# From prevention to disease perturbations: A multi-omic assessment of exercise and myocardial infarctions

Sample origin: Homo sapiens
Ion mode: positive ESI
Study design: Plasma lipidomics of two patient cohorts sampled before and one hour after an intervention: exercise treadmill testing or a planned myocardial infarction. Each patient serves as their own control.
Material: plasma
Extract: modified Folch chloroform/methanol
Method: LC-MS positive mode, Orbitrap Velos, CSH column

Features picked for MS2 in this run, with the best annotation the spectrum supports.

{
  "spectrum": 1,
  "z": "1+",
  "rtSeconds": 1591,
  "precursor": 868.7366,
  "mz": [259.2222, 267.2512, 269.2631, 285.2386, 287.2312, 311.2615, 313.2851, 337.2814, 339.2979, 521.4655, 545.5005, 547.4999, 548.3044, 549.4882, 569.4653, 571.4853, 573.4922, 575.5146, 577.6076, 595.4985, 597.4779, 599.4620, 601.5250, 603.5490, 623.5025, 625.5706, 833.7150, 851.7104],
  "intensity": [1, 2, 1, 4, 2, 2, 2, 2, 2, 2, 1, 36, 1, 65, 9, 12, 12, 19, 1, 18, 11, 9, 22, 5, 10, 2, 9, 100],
  "annotation": ["", "", "", "", "", "", "", "", "", "", "", "", "", "C35H65O4+", "", "", "", "", "", "", "", "", "", "C43H71O+", "C41H67O4+", "", "", "C55H95O6+ (loss of NH3)"]
}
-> The ion is C55H98NO6+.

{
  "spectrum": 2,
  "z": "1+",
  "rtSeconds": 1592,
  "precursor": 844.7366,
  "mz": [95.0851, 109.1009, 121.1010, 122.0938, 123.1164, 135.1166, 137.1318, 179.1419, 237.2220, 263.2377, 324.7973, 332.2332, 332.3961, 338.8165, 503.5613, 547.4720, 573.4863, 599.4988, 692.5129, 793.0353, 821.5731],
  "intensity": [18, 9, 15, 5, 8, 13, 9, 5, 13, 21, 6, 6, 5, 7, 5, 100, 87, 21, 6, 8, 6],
  "annotation": ["C7H11+", "C8H13+", "C9H13+", "", "C9H15+", "C10H15+", "C10H17+", "", "C16H29O+", "C18H31O+", "", "", "", "", "", "C35H63O4+", "C37H65O4+", "", "", "", ""]
}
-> Lipid: TG 50:4 (C53H94O6, [M+NH4]+). Sum composition; the individual chains are not resolved.

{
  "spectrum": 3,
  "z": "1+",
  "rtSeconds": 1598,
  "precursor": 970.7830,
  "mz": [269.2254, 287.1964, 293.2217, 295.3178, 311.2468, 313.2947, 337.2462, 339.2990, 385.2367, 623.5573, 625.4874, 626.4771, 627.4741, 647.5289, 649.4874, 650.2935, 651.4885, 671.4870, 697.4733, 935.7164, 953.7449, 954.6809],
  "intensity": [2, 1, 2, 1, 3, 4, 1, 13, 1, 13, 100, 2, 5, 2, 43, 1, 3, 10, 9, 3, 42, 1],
  "annotation": ["", "", "", "", "", "", "", "", "", "C46H71+", "C43H63NO2+•", "", "", "", "", "", "", "", "", "", "", ""]
}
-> The ion is C63H104NO6+.

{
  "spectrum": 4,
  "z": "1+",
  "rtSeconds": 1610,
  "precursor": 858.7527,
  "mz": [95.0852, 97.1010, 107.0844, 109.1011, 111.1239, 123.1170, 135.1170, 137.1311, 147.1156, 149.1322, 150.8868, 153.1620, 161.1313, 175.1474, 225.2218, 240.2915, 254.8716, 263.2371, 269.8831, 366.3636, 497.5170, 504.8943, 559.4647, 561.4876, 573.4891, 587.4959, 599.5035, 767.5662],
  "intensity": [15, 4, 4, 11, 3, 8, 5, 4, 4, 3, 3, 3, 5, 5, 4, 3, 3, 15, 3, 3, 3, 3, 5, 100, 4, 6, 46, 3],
  "annotation": ["C7H11+", "C7H13+", "", "C8H13+", "", "C9H15+", "C10H15+", "", "", "", "", "", "", "C13H19+", "", "", "", "C18H31O+", "", "", "", "", "", "C36H65O4+", "C37H65O4+", "", "C39H67O4+", ""]
}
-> triacylglycerol; TG 51:4; C54H96O6; [M+NH4]+. Sum composition; the individual chains are not resolved.

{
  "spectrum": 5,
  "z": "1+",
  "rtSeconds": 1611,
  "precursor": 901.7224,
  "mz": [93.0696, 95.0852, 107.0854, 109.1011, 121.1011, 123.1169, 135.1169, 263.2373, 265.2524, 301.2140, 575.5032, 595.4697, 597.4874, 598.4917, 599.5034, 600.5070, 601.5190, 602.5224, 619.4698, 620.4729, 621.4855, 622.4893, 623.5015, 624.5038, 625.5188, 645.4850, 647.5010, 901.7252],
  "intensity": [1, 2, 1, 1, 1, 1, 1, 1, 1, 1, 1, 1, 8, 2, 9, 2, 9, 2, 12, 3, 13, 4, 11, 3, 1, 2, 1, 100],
  "annotation": ["C7H9+", "C7H11+", "C8H11+", "C8H13+", "C9H13+", "C9H15+", "C10H15+", "C18H31O+", "C18H33O+", "C18H30NaO2+", "", "", "", "", "C39H67O4+", "", "", "", "", "", "", "", "", "", "", "C41H66NaO4+", "", "precursor"]
}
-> C57H98NaO6+; most likely C57H98O6 as [M+Na]+. No structure assigned.

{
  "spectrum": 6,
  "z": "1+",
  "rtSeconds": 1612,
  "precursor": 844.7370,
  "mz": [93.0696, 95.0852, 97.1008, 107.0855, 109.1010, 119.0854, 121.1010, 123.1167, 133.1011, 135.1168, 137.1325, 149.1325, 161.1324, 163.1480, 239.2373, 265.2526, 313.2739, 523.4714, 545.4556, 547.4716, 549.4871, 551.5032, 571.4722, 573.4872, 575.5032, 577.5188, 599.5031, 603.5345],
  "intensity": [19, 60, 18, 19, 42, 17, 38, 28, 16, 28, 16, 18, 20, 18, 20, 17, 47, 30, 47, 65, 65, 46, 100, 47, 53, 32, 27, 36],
  "annotation": ["C7H9+", "C7H11+", "C7H13+", "C8H11+", "C8H13+", "C9H11+", "C9H13+", "C9H15+", "C10H13+", "C10H15+", "C10H17+", "C11H17+", "C12H17+", "C12H19+", "C16H31O+", "C18H33O+", "C19H37O3+", "C33H63O4+", "C35H61O4+", "C35H63O4+", "C35H65O4+", "C35H67O4+", "C37H63O4+", "C37H65O4+", "C37H67O4+", "C37H69O4+", "C39H67O4+", "C39H71O4+"]
}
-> [M+NH4]+ of TG 50:4, C53H94O6 (rule-based lipid annotation).

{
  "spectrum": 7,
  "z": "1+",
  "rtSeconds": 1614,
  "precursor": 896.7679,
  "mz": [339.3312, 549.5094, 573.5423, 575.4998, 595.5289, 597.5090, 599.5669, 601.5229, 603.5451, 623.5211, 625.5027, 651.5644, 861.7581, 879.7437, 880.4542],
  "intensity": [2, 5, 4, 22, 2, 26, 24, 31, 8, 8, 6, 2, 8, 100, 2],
  "annotation": ["", "", "", "", "", "C36H69O6+", "", "", "", "", "", "", "", "C57H99O6+ (loss of NH3)", ""]
}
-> Best ion formula, uncertain: C57H102NO6+.

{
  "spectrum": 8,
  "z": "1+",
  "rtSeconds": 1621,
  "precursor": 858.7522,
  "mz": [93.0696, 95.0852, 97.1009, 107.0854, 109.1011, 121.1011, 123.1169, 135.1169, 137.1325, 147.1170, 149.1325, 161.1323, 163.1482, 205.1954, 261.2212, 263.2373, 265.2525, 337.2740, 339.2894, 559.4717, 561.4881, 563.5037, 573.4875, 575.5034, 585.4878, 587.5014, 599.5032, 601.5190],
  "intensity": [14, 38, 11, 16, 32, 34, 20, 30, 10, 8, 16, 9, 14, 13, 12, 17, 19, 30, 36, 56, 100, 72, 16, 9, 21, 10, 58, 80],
  "annotation": ["C7H9+", "C7H11+", "C7H13+", "C8H11+", "C8H13+", "C9H13+", "C9H15+", "C10H15+", "C10H17+", "C11H15+", "C11H17+", "C12H17+", "C12H19+", "C15H25+", "C18H29O+", "C18H31O+", "C18H33O+", "C21H37O3+", "C21H39O3+", "C36H63O4+", "C36H65O4+", "C36H67O4+", "C37H65O4+", "C37H67O4+", "C38H65O4+", "C38H67O4+", "C39H67O4+", "C39H69O4+"]
}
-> Lipid: TG 51:4 (C54H96O6, [M+NH4]+).

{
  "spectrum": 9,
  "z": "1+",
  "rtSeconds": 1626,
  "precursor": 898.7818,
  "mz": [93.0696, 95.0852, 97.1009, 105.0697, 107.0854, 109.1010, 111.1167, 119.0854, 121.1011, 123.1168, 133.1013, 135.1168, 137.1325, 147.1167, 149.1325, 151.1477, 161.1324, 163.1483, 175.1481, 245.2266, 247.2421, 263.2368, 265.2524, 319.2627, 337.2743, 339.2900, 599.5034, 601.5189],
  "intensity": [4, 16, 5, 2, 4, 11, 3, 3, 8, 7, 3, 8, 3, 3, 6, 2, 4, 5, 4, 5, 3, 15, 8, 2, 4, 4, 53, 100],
  "annotation": ["C7H9+", "C7H11+", "C7H13+", "", "C8H11+", "C8H13+", "", "", "C9H13+", "C9H15+", "", "C10H15+", "", "", "C11H17+", "", "C12H17+", "C12H19+", "", "C18H29+", "", "C18H31O+", "C18H33O+", "", "", "", "C39H67O4+", "C39H69O4+"]
}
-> [M+NH4]+ of TG 54:5, C57H100O6 (rule-based lipid annotation).

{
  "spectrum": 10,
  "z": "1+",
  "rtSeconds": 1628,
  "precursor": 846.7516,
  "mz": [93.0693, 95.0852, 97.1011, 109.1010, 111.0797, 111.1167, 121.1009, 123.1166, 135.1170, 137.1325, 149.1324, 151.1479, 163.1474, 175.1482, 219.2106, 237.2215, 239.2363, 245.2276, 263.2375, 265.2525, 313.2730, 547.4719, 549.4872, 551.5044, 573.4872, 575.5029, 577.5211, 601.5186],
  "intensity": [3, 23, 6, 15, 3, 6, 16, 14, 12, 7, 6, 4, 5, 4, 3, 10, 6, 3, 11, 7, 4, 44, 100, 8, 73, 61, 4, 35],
  "annotation": ["", "C7H11+", "C7H13+", "C8H13+", "", "C8H15+", "C9H13+", "C9H15+", "C10H15+", "C10H17+", "C11H17+", "", "C12H19+", "", "", "C16H29O+", "C16H31O+", "", "C18H31O+", "C18H33O+", "C19H37O3+", "C35H63O4+", "C35H65O4+", "C35H67O4+", "C37H65O4+", "C37H67O4+", "C37H69O4+", "C39H69O4+"]
}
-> Level 3: TG 50:3 | C53H96O6 | [M+NH4]+.

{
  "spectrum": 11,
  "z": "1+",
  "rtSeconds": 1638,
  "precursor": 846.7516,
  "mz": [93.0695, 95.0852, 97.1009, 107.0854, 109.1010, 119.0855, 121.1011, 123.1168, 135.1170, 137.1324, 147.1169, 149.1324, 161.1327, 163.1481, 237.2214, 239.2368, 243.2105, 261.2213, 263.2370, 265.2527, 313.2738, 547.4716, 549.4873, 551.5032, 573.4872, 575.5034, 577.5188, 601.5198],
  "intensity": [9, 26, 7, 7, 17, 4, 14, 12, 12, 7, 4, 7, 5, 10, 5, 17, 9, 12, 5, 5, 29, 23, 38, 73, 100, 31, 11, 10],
  "annotation": ["C7H9+", "C7H11+", "C7H13+", "C8H11+", "C8H13+", "C9H11+", "C9H13+", "C9H15+", "C10H15+", "C10H17+", "C11H15+", "C11H17+", "C12H17+", "C12H19+", "C16H29O+", "C16H31O+", "C18H27+", "C18H29O+", "C18H31O+", "C18H33O+", "C19H37O3+", "C35H63O4+", "C35H65O4+", "C35H67O4+", "C37H65O4+", "C37H67O4+", "C37H69O4+", "C39H69O4+"]
}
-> Lipid: TG 50:3 (C53H96O6, [M+NH4]+). Only the total of carbons and double bonds is known.

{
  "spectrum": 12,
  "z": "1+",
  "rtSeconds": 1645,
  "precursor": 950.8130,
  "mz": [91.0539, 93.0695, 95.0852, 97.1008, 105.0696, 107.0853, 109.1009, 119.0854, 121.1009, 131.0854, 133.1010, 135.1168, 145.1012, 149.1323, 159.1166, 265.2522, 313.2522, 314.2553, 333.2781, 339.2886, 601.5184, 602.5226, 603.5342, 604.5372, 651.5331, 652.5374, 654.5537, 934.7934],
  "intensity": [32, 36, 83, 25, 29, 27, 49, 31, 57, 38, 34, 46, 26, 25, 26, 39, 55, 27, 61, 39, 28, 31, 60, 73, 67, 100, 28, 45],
  "annotation": ["C7H7+", "C7H9+", "C7H11+", "C7H13+", "C8H9+", "C8H11+", "C8H13+", "C9H11+", "C9H13+", "C10H11+", "C10H13+", "C10H15+", "C11H13+", "C11H17+", "C12H15+", "C18H33O+", "C22H33O+", "", "C22H37O2+", "C21H39O3+", "C39H69O4+", "", "C39H71O4+", "", "C43H71O4+", "", "", ""]
}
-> Level 3: TG 58:7 | C61H104O6 | [M+NH4]+.

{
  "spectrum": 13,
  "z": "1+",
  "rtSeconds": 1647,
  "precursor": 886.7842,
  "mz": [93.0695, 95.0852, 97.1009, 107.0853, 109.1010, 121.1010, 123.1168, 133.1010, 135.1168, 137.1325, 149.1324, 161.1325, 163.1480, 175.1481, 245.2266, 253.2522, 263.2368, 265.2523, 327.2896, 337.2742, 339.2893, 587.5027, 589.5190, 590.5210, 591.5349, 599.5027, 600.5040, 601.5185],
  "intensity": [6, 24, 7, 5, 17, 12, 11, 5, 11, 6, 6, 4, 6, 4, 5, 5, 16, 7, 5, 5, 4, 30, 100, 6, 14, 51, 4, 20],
  "annotation": ["C7H9+", "C7H11+", "C7H13+", "C8H11+", "C8H13+", "C9H13+", "C9H15+", "C10H13+", "C10H15+", "C10H17+", "C11H17+", "C12H17+", "C12H19+", "C13H19+", "C18H29+", "C17H33O+", "C18H31O+", "C18H33O+", "C20H39O3+", "C21H37O3+", "", "C38H67O4+", "C38H69O4+", "", "C38H71O4+", "C39H67O4+", "", "C39H69O4+"]
}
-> triacylglycerol; TG 53:4; C56H100O6; [M+NH4]+. Only the total of carbons and double bonds is known.

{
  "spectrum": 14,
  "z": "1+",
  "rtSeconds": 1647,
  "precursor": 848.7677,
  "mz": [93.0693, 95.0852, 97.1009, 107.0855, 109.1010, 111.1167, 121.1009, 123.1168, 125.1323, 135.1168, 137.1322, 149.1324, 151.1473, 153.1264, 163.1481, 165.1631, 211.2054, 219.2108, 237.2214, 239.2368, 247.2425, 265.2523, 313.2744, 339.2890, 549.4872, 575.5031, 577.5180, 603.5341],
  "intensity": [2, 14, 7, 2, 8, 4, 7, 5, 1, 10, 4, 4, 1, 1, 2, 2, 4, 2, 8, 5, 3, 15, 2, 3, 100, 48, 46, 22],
  "annotation": ["", "C7H11+", "C7H13+", "", "C8H13+", "", "C9H13+", "C9H15+", "", "C10H15+", "", "", "", "", "", "", "", "", "C16H29O+", "C16H31O+", "", "C18H33O+", "", "", "C35H65O4+", "C37H67O4+", "C37H69O4+", "C39H71O4+"]
}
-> Level 3: TG 50:2 | C53H98O6 | [M+NH4]+.

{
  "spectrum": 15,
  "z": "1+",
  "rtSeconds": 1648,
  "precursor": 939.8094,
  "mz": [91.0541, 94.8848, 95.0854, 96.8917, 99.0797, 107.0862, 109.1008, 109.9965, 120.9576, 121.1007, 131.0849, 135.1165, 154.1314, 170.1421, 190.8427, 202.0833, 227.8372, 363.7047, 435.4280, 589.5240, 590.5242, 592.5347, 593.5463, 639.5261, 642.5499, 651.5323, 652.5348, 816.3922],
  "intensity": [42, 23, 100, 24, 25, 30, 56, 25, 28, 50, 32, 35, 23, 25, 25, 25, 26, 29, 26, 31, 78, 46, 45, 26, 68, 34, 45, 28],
  "annotation": ["C7H7+", "", "C7H11+", "", "C6H11O+", "C8H11+", "C8H13+", "", "", "C9H13+", "C10H11+", "C10H15+", "", "", "", "", "", "", "", "C41H67NO+•", "", "C40H68N2O+•", "", "", "", "", "", ""]
}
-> The ion is C59H107N2O6+. Another ion of the same compound would help confirm this.

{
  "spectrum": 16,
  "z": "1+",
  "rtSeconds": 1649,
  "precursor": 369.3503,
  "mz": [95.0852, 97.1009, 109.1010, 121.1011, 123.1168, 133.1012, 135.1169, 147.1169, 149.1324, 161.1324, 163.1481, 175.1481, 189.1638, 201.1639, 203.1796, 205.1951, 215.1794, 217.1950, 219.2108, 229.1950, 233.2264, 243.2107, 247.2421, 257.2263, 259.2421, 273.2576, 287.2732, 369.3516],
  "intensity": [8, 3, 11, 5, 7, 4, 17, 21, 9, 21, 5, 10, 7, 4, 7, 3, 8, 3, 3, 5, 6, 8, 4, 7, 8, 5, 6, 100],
  "annotation": ["C7H11+", "C7H13+", "C8H13+", "C9H13+", "C9H15+", "C10H13+", "C10H15+", "C11H15+", "C11H17+", "C12H17+", "C12H19+", "C13H19+", "C14H21+", "C15H21+", "C15H23+", "C15H25+", "C16H23+", "C16H25+", "C16H27+", "C17H25+", "C17H29+", "C18H27+", "C18H31+", "C19H29+", "C19H31+", "C20H33+ (loss of C7H12)", "C21H35+ (loss of C6H10)", "precursor"]
}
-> The ion is C27H45+. Likely class: Steroids and steroid derivatives.

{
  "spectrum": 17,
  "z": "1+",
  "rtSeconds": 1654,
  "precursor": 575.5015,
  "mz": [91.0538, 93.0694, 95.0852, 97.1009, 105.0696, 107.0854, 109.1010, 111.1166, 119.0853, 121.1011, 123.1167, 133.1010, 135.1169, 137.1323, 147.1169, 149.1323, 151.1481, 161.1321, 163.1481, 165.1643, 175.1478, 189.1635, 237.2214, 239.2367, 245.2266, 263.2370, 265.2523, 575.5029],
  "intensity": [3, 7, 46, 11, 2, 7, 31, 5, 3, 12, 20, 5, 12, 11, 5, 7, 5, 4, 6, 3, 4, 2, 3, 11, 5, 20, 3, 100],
  "annotation": ["C7H7+", "C7H9+", "C7H11+", "C7H13+", "C8H9+", "C8H11+", "C8H13+", "C8H15+", "C9H11+", "C9H13+", "C9H15+", "C10H13+", "C10H15+", "C10H17+", "C11H15+", "C11H17+", "C11H19+", "C12H17+", "C12H19+", "C12H21+", "C13H19+", "C14H21+", "C16H29O+", "C16H31O+", "C18H29+", "C18H31O+", "C18H33O+", "precursor"]
}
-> The ion is C37H67O4+.

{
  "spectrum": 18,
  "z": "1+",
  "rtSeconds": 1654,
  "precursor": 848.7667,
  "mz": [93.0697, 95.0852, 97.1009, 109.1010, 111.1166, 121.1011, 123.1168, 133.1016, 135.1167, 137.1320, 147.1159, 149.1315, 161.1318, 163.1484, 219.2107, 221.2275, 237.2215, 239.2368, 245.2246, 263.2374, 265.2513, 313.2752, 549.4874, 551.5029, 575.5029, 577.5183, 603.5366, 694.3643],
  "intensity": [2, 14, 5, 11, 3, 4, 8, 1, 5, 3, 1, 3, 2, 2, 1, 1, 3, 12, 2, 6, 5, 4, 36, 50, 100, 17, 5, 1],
  "annotation": ["", "C7H11+", "C7H13+", "C8H13+", "", "C9H13+", "C9H15+", "", "C10H15+", "", "", "", "", "", "", "", "", "C16H31O+", "", "C18H31O+", "", "", "C35H65O4+", "C35H67O4+", "C37H67O4+", "C37H69O4+", "C39H71O4+", ""]
}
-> triacylglycerol; TG 50:2; C53H98O6; [M+NH4]+.

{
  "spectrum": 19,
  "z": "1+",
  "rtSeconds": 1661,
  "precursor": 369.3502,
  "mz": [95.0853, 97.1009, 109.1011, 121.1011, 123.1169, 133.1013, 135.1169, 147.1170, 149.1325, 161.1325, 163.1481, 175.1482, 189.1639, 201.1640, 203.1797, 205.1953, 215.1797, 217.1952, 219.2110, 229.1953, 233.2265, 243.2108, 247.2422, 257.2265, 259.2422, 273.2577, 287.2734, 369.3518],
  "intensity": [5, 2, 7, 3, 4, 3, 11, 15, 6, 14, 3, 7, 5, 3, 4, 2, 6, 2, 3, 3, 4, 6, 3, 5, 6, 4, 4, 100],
  "annotation": ["C7H11+", "C7H13+", "C8H13+", "C9H13+", "C9H15+", "C10H13+", "C10H15+", "C11H15+", "C11H17+", "C12H17+", "C12H19+", "C13H19+", "C14H21+", "C15H21+", "C15H23+", "C15H25+", "C16H23+", "C16H25+", "C16H27+", "C17H25+", "C17H29+", "C18H27+", "C18H31+", "C19H29+", "C19H31+", "C20H33+ (loss of C7H12)", "C21H35+ (loss of C6H10)", "precursor"]
}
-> The ion is C27H45+. Likely class: Steroids and steroid derivatives.

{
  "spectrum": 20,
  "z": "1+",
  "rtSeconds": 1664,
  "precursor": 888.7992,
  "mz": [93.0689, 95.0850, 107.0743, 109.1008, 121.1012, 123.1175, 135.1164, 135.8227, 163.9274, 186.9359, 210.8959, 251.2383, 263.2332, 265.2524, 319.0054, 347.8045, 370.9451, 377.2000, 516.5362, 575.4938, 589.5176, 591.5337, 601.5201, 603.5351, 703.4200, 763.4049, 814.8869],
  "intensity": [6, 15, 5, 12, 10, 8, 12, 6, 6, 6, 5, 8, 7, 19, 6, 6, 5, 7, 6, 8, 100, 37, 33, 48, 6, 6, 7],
  "annotation": ["C7H9+", "C7H11+", "", "C8H13+", "C9H13+", "C9H15+", "C10H15+", "", "", "", "", "", "", "C18H33O+", "", "", "", "", "", "", "C38H69O4+", "C38H71O4+", "C39H69O4+", "C39H71O4+", "", "", ""]
}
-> Lipid: TG 53:3 (C56H102O6, [M+NH4]+).

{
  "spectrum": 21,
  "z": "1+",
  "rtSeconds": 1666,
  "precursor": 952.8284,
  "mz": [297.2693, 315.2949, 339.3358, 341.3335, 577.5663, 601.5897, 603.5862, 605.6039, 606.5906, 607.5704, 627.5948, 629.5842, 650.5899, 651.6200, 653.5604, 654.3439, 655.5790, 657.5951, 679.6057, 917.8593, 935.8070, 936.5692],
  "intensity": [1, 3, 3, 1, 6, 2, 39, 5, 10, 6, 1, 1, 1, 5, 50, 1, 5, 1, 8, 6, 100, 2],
  "annotation": ["", "", "", "", "", "", "C44H75+", "C44H77+", "", "", "", "", "", "", "", "", "", "", "", "", "C61H107O6+ (loss of NH3)", ""]
}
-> The ion is C61H110NO6+. Likely class: Glycerolipids.

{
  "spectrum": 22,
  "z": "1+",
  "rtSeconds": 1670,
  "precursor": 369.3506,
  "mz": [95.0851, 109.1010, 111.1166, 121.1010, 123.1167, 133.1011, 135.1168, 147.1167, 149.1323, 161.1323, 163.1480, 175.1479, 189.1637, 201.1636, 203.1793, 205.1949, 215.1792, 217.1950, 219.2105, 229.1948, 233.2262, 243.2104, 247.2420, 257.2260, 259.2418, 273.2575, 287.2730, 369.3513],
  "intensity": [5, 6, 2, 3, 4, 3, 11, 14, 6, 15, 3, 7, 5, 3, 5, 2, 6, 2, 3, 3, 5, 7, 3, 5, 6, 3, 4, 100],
  "annotation": ["C7H11+", "C8H13+", "C8H15+", "C9H13+", "C9H15+", "C10H13+", "C10H15+", "C11H15+", "C11H17+", "C12H17+", "C12H19+", "C13H19+", "C14H21+", "C15H21+", "C15H23+", "C15H25+", "C16H23+", "C16H25+", "C16H27+", "C17H25+", "C17H29+", "C18H27+", "C18H31+", "C19H29+", "C19H31+", "C20H33+ (loss of C7H12)", "C21H35+ (loss of C6H10)", "precursor"]
}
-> The ion is C27H45+.
